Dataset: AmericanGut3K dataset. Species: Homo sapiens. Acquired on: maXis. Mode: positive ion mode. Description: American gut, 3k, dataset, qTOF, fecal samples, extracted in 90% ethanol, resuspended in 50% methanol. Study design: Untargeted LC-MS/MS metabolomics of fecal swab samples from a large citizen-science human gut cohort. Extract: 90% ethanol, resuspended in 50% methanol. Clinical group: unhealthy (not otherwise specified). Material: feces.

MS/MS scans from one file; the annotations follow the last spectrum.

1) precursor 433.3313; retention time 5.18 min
119.0856 <525> = C9H11+
135.0817 <186>
173.1355 <68>
231.1782 <75>
241.1938 <59> = C18H25+ (C9H20O4 lost)
271.2068 <77> = C19H27O+ (C8H18O3 lost)
281.1368 <113>
379.3000 <108> = C27H39O+ (3 H2O lost)
397.3106 <305> = C27H41O2+ (2 H2O lost)
405.1619 <141>
415.2107 <208>
415.3194 <397> = C27H43O3+ (H2O lost)
416.2140 <73>
416.3264 <85> = C27H44O3+•
423.1710 <103>
428.1768 <89>
431.2559 <68>
433.3320 <1000> = precursor
2) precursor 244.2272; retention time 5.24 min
81.0697 <113> = C6H9+ (C8H21NO2 lost)
85.0983 <76>
86.0578 <71>
113.0629 <71>
165.0641 <76>
184.2095 <118>
185.2123 <58>
187.1505 <78>
202.2174 <1000> = C12H28NO+ (C2H2O lost)
203.2231 <176>
206.1159 <76>
216.0840 <64>
216.1947 <120> = C12H26NO2+ (C2H4 lost)
225.0871 <69>
226.2158 <160> = C14H28NO+ (H2O lost)
227.1557 <58>
227.2222 <64>
244.2273 <725> = precursor
3) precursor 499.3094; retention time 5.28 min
95.0817 <135>
121.1028 <129>
133.1024 <109>
147.1195 <198> = C8H19S+
149.1327 <185> = C11H17+
173.1301 <129>
199.1490 <154> = C15H19+
257.2293 <125> = C16H33S+
343.1944 <135> = C18H31O4S+ (C9H16O2 lost)
365.3239 <371> = C24H45S+ (C3H2O6 lost)
377.1924 <167>
383.3314 <839> = C24H47OS+ (C3O5 lost)
384.3365 <243>
401.3512 <133>
437.2130 <264>
463.2877 <474> = C27H43O4S+ (2 H2O lost)
481.2968 <1000> = C27H45O5S+ (H2O lost)
497.2408 <541>
4) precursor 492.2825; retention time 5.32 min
105.0707 <160>
119.0846 <404> = C9H11+
133.1026 <481>
147.1185 <160>
175.1488 <1000> = C13H19+
176.1530 <331>
215.1797 <345> = C16H23+
217.1923 <185>
233.1897 <458> = C16H25O+
235.1703 <608>
293.2104 <709> = C18H29O3+ (C5H13NO7 lost)
295.1924 <283> = C20H25NO+•
353.2360 <462>
355.2114 <606> = C19H31O6+ (C4H11NO4 lost)
413.2556 <550>
415.2308 <895> = C21H35O8+ (C2H7NO2 lost)
426.1343 <263>
444.1442 <378>
5) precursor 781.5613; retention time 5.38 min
199.1495 <28>
213.1641 <46> = C16H21+
247.1711 <40>
285.2224 <45> = C20H29O+
319.2439 <42>
337.2531 <393> = C24H33O+
338.2565 <57>
355.2637 <1000> = C24H35O2+
356.2678 <234>
357.2803 <124> = C24H37O2+
358.2841 <32>
373.2745 <876> = C24H37O3+
374.2786 <223>
375.2914 <43>
447.2333 <30>
763.5525 <44> = C48H75O7+ (H2O lost)
765.5553 <30>
781.5598 <188> = precursor

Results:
1 (433.3313): Composition C27H45O4+; not identified further.
2 (244.2272): Ion C14H30NO2+, likely [M+H]+ of C14H29NO2; structure open.
Chance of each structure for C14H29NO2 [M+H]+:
- N-(12-hydroxydodecyl)acetamide, CC(=O)NCCCCCCCCCCCCO (0.34)
- N-[(11R)-11-hydroxydodecyl]acetamide, CC(=O)NCCCCCCCCCCC(C)O (0.08)
- something else (0.58)
3 (499.3094): Composition C27H47O6S+; not identified further. Likely class: Steroids and steroid derivatives.
4 (492.2825): Composition C23H42NO10+; not identified further.
5 (781.5613): Composition C48H77O8+; not identified further.
